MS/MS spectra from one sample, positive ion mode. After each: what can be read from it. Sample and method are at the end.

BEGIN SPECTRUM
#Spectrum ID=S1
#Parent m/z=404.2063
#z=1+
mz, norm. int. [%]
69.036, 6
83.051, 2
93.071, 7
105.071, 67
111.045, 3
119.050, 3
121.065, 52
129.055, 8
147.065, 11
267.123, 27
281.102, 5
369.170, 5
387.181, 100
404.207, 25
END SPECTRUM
C22H30NO6+; most likely C22H26O6 as [M+NH4]+. No structure assigned. RT 0.5 min.
Ranked candidates for C22H26O6 [M+NH4]+: Cc1ccc(C2OC3COC(c4ccc(C)cc4)OC3C(C(O)CO)O2)cc1 (0.47); Cc1cccc(C2OC3COC(c4cccc(C)c4)OC3C(C(O)CO)O2)c1 (0.06); Cc1ccccc1C1OC2COC(c3ccccc3C)OC2C(C(O)CO)O1 (0.05); Cc1ccc(C2OCC(C3OC(c4ccc(C)cc4)OC3C(O)CO)O2)cc1 (0.04); none of these (0.38)
Fragment ions: 404.207 precursor; 387.181 C22H27O6+ (loss of NH3); 369.170 C22H25O5+ (loss of H2O + NH3); 281.102 C14H17O6+ (loss of C8H13N); 267.123 C14H19O5+ (loss of C8H11NO); 147.065 C6H11O4+; 129.055 C6H9O3+; 121.065 C8H9O+; 105.071 C8H9+; 93.071 C7H9+

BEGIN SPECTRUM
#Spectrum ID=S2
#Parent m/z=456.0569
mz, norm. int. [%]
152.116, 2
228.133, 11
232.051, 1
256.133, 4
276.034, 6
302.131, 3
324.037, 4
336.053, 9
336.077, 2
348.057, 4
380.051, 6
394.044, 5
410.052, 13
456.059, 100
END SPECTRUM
Not annotated. RT 1.0 min.

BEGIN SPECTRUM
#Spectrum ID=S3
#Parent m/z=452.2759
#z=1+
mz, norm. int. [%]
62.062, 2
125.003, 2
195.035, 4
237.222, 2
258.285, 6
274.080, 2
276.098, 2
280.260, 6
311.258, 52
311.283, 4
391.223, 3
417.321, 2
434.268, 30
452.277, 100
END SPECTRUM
[M+H]+ of LPE 16:1, C21H42NO7P (rule-based lipid annotation). RT 1.3 min.
Fragment ions: 452.277 precursor; 434.268 C21H41NO6P+ (loss of H2O); 391.223 C19H36O6P+ (loss of C2H7NO); 311.258 C19H35O3+ (loss of C2H8NO4P); 237.222 C16H29O+

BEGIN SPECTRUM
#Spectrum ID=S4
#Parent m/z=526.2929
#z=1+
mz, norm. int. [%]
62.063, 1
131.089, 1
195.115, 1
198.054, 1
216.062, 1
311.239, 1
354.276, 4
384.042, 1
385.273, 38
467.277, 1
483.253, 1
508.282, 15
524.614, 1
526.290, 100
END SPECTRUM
Level 3: LPE 22:6 | C27H44NO7P | [M+H]+. RT 1.4 min.
Fragment ions: 526.290 precursor; 508.282 C27H43NO6P+ (loss of H2O)

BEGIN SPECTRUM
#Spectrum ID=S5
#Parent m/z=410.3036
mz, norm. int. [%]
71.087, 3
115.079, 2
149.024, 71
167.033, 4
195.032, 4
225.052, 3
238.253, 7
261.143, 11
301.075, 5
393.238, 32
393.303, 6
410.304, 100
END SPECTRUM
Unknown. RT 1.4 min.

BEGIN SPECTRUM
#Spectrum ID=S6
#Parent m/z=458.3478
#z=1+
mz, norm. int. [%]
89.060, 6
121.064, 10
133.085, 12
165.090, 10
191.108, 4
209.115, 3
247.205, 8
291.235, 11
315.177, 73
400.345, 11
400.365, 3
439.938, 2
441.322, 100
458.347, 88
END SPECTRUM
C25H48NO6+; most likely C25H44O6 as [M+NH4]+. No structure assigned. RT 1.6 min.
Ranked candidates for C25H44O6 [M+NH4]+: CCCCCCC(C)(C)c1ccc(OCCOCCOCCOCCOCCO)cc1 (0.50); CCCCCCCCCc1ccc(OCCOCCOCCOCCOCCO)cc1 (0.06); CCC(C)CCC(CC)c1ccc(OCCOCCOCCOCCOCCO)cc1 (0.04); CCCCCC(C)(CC)c1ccc(OCCOCCOCCOCCOCCO)cc1 (0.04); none of these (0.36)
Fragment ions: 458.347 precursor; 441.322 C25H45O6+ (loss of NH3); 400.345 C23H46NO4+ (loss of C2H2O2); 247.205 C17H27O+; 165.090 C10H13O2+; 121.064 C8H9O+

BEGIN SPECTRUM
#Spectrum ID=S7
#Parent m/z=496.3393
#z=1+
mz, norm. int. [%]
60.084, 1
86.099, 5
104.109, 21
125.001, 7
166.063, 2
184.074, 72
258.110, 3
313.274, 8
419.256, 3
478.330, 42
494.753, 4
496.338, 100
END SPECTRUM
[M+H]+ of LPC 16:0, C24H50NO7P (rule-based lipid annotation). RT 1.6 min.
Fragment ions: 496.338 precursor; 478.330 C24H49NO6P+ (loss of H2O); 419.256 C21H40O6P+ (loss of C3H11NO); 313.274 C19H37O3+ (loss of C5H14NO4P); 258.110 C8H21NO6P+; 184.074 C5H15NO4P+; 125.001 C2H6O4P+

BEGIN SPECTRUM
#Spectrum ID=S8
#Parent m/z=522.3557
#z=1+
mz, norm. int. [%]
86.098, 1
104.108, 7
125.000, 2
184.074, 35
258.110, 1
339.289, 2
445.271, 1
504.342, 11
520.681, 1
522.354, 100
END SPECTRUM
LPC 18:1, C26H52NO7P, [M+H]+; lysophosphatidylcholine by its class-specific fragments. RT 1.7 min.
Fragment ions: 522.354 precursor; 339.289 C21H39O3+ (loss of C5H14NO4P); 184.074 C5H15NO4P+; 125.000 C2H6O4P+; 104.108 C5H14NO+

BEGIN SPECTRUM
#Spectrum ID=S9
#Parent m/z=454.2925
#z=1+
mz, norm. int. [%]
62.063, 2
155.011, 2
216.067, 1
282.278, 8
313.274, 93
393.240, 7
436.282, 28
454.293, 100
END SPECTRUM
lysophosphatidylethanolamine; LPE 16:0; C21H44NO7P; [M+H]+. RT 1.8 min.
Fragment ions: 454.293 precursor; 436.282 C21H43NO6P+ (loss of H2O); 393.240 C19H38O6P+ (loss of C2H7NO); 313.274 C19H37O3+ (loss of C2H8NO4P); 282.278 C18H36NO+ (loss of C3H9O6P)

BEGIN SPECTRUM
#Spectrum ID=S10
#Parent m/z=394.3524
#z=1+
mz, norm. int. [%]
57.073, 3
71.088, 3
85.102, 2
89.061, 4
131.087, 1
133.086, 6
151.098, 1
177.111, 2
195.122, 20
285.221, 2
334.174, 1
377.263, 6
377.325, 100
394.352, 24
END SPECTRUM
C21H48NO5+; most likely C21H44O5 as [M+NH4]+. No structure assigned. Class: Organooxygen compounds. RT 1.8 min.
Ranked candidates for C21H44O5 [M+NH4]+: 2-[2-[2-(2-tridecoxyethoxy)ethoxy]ethoxy]ethanol, CCCCCCCCCCCCCOCCOCCOCCOCCO (0.26); 2-[2-[2-[2-(11-methyldodecoxy)ethoxy]ethoxy]ethoxy]ethanol, CC(C)CCCCCCCCCCOCCOCCOCCOCCO (0.03); none of these (0.71)
Fragment ions: 394.352 precursor; 377.325 C21H45O5+ (loss of NH3); 195.122 C8H19O5+ (loss of C13H29N)

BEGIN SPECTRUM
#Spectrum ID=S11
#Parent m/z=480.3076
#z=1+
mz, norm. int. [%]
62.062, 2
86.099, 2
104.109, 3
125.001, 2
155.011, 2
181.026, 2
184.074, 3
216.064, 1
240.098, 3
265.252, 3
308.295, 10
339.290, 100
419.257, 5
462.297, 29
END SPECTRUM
LPE 18:1, C23H46NO7P, [M+H]+; lysophosphatidylethanolamine by its class-specific fragments. RT 1.9 min.
Fragment ions: 462.297 C23H45NO6P+ (loss of H2O); 419.257 C21H40O6P+ (loss of C2H7NO); 339.290 C21H39O3+ (loss of C2H8NO4P); 308.295 C20H38NO+ (loss of C3H9O6P)

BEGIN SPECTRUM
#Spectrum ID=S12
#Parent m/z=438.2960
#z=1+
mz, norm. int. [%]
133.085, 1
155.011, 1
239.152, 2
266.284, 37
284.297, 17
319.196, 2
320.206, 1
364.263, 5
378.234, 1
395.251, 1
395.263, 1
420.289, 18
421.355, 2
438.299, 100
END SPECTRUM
[M+H]+ of C21H44NO6P. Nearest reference: LPE O-16:1; the fit is partial. RT 2.0 min.
Fragment ions: 438.299 precursor; 420.289 C21H43NO5P+ (loss of H2O); 284.297 C18H38NO+ (loss of C3H7O5P); 266.284 C18H36N+ (loss of C3H9O6P); 155.011 C3H8O5P+

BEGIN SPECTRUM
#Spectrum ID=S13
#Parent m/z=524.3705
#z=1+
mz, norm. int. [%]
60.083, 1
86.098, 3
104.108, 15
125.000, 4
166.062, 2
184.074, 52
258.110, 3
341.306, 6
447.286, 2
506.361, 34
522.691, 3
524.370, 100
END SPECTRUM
[M+H]+ of LPC 18:0, C26H54NO7P (rule-based lipid annotation). RT 2.4 min.
Fragment ions: 524.370 precursor; 506.361 C26H53NO6P+ (loss of H2O); 447.286 C23H44O6P+ (loss of C3H11NO); 341.306 C21H41O3+ (loss of C5H14NO4P); 258.110 C8H21NO6P+; 184.074 C5H15NO4P+; 125.000 C2H6O4P+; 104.108 C5H14NO+; 86.098 C5H12N+

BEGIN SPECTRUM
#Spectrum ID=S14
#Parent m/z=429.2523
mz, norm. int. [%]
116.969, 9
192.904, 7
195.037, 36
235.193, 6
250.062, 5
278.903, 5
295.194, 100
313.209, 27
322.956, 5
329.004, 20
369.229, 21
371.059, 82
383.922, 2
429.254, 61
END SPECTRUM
Unknown. RT 2.8 min.

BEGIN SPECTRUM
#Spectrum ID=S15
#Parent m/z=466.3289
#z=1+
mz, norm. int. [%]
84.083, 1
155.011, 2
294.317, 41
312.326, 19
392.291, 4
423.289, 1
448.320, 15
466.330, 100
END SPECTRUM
C23H49NO6P+; most likely C23H48NO6P as [M+H]+. No structure assigned. Class: Glycerophospholipids. RT 2.9 min.
Fragment ions: 466.330 precursor; 448.320 C23H47NO5P+ (loss of H2O); 392.291 C20H43NO4P+ (loss of C3H6O2); 312.326 C20H42NO+ (loss of C3H7O5P); 294.317 C20H40N+ (loss of C3H9O6P); 155.011 C3H8O5P+

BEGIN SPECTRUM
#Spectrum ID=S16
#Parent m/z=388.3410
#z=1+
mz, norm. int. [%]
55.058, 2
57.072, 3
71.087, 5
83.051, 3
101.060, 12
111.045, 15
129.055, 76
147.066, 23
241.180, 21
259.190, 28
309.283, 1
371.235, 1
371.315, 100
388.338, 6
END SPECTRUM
Ion formula C22H46NO4+; adduct and structure open. Class: Fatty Acyls. RT 3.5 min.
Fragment ions: 371.315 C22H43O4+ (loss of NH3); 259.190 C14H27O4+ (loss of C8H19N); 147.066 C6H11O4+; 129.055 C6H9O3+; 111.045 C6H7O2+; 101.060 C5H9O2+

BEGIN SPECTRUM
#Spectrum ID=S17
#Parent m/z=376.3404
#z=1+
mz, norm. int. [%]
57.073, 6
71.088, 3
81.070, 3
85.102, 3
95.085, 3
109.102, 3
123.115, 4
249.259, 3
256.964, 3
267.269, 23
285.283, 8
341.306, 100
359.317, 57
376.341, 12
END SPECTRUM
C21H46NO4+; most likely C21H42O4 as [M+NH4]+. No structure assigned. Class: Glycerolipids. RT 3.8 min.
Fragment ions: 376.341 precursor; 359.317 C21H43O4+ (loss of NH3); 341.306 C21H41O3+ (loss of H2O + NH3); 267.269 C18H35O+ (loss of C3H11NO3)

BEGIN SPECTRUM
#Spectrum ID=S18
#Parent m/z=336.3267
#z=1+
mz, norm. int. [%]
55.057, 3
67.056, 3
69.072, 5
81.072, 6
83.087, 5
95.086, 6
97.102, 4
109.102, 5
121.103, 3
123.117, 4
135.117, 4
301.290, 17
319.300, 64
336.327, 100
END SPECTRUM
Ion formula C22H42NO+; adduct and structure open. RT 3.9 min.
Fragment ions: 336.327 precursor; 319.300 C22H39O+ (loss of NH3); 301.290 C22H37+ (loss of H2O + NH3); 135.117 C10H15+; 123.117 C9H15+; 121.103 C9H13+; 109.102 C8H13+; 97.102 C7H13+; 95.086 C7H11+

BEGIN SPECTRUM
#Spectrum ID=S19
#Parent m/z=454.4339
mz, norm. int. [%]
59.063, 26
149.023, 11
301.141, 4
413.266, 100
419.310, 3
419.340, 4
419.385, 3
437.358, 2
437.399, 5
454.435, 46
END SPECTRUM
No annotation. RT 4.2 min.

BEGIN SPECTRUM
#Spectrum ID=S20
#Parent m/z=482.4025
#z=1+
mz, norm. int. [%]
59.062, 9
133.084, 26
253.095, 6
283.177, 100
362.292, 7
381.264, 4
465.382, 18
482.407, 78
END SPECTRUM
C25H56NO7+; most likely C25H52O7 as [M+NH4]+. No structure assigned. Class: Organooxygen compounds. RT 4.5 min.
Ranked candidates for C25H52O7 [M+NH4]+: CCCCCCCCCCCCCOCCOCCOCCOCCOCCOCCO (0.22); CCCCCCCCCCCC(C)OCCOCCOCCOCCOCCOCCO (in silico) (0.10); none of these (0.68)
Fragment ions: 482.407 precursor; 465.382 C25H53O7+ (loss of NH3); 283.177 C12H27O7+ (loss of C13H29N)

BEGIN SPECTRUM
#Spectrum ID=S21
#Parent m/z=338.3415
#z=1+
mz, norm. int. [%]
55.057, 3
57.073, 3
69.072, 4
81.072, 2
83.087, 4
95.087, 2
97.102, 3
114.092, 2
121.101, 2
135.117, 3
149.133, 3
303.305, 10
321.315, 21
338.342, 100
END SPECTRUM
Ion formula C22H44NO+; adduct and structure open. Class: Fatty Acyls. RT 4.5 min.
Fragment ions: 338.342 precursor; 321.315 C22H41O+ (loss of NH3); 303.305 C22H39+ (loss of H2O + NH3); 149.133 C11H17+ (loss of C11H27NO); 135.117 C10H15+; 121.101 C9H13+; 114.092 C6H12NO+; 97.102 C7H13+; 95.087 C7H11+

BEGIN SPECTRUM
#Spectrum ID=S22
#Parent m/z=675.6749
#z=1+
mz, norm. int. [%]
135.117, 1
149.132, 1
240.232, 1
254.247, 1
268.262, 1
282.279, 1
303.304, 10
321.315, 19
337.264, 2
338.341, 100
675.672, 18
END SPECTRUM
Ion formula C44H87N2O2+; adduct and structure open. Class: Fatty Acyls. RT 4.6 min.
Fragment ions: 675.672 precursor; 338.341 C22H44NO+; 321.315 C22H41O+; 303.304 C22H39+

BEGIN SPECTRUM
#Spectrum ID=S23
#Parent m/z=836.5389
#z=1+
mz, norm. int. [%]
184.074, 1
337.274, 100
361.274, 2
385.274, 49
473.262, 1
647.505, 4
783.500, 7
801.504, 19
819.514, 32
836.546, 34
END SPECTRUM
C46H79NO10P+; most likely C46H75O10P as [M+NH4]+. No structure assigned. Class: Glycerophospholipids. RT 4.8 min.
Fragment ions: 836.546 precursor; 819.514 C46H76O10P+ (loss of NH3); 801.504 C46H74O9P+ (loss of H2O + NH3); 783.500 C46H72O8P+ (loss of 2 H2O + NH3); 337.274 C21H37O3+

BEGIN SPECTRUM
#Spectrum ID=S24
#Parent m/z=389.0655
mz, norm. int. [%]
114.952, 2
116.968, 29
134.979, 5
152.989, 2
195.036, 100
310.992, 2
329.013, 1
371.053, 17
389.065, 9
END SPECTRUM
Unassigned. RT 5.1 min.

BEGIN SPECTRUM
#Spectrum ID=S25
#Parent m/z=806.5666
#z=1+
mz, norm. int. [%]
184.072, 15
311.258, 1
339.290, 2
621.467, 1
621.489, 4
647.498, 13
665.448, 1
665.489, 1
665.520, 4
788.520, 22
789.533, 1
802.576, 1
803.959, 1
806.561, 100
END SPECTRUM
Fragments are those of a phosphatidylcholine. Mass fits PC 38:6, C46H80NO8P, as [M+H]+. Only the total of carbons and double bonds is known. RT 5.2 min.
Fragment ions: 665.520 C43H69O5+ (loss of C3H12NO3P); 621.467 C37H66O5P+ (loss of C9H15NO3); 339.290 C21H39O3+; 184.072 C9H12O4+•

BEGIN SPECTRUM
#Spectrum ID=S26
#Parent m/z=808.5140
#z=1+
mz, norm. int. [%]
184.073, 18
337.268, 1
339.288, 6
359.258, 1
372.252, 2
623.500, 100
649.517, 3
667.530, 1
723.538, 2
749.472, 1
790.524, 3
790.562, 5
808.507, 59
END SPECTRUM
PS 38:6, C44H74NO10P, [M+H]+; phosphatidylserine by its class-specific fragments. RT 5.2 min.
Fragment ions: 808.507 precursor; 339.288 C21H39O3+

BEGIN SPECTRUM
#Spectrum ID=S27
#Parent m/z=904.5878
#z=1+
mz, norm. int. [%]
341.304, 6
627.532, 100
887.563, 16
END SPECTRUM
C47H87NO13P+; most likely C47H83O13P as [M+NH4]+. No structure assigned. Class: Glycerophospholipids. RT 6.0 min.
Fragment ions: 887.563 C47H84O13P+ (loss of NH3); 341.304 C21H41O3+

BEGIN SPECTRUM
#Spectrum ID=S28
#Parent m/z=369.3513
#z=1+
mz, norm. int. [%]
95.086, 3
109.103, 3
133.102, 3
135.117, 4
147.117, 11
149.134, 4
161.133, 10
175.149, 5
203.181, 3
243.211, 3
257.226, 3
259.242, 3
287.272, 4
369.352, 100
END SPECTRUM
Ion formula C27H45+; adduct and structure open. RT 6.1 min.
Fragment ions: 369.352 precursor; 287.272 C21H35+ (loss of C6H10); 259.242 C19H31+ (loss of C8H14); 257.226 C19H29+ (loss of C8H16); 243.211 C18H27+ (loss of C9H18); 203.181 C15H23+ (loss of C12H22); 175.149 C13H19+ (loss of C14H26); 161.133 C12H17+; 149.134 C11H17+; 147.117 C11H15+; 135.117 C10H15+; 133.102 C10H13+; 109.103 C8H13+; 95.086 C7H11+

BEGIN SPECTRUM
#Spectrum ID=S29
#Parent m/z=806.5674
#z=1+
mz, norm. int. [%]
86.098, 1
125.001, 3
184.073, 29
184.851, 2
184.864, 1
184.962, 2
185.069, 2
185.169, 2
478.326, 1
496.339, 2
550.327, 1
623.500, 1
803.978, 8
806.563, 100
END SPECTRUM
phosphatidylcholine; PC 38:6; C46H80NO8P; [M+H]+. RT 6.1 min.
Fragment ions: 806.563 precursor; 550.327 C30H49NO6P+; 496.339 C24H51NO7P+; 184.073 C5H15NO4P+; 125.001 C2H6O4P+

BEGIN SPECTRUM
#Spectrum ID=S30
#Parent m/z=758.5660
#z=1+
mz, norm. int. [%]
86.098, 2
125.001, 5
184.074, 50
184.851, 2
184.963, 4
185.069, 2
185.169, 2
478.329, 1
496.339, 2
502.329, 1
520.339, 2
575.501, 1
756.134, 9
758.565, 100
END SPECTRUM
phosphatidylcholine; PC 34:2; C42H80NO8P; [M+H]+. RT 6.2 min.
Fragment ions: 758.565 precursor; 520.339 C26H51NO7P+; 496.339 C24H51NO7P+; 184.074 C5H15NO4P+; 125.001 C2H6O4P+

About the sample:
Source: Mus musculus
Method: positive ion mode
Material: Kidney
Genotype: db/db diabetic
Health: diabetic
Project: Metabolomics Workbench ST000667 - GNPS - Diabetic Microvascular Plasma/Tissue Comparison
Tags: Metabolomics Workbench, ST000667, MS analysis
MassIVE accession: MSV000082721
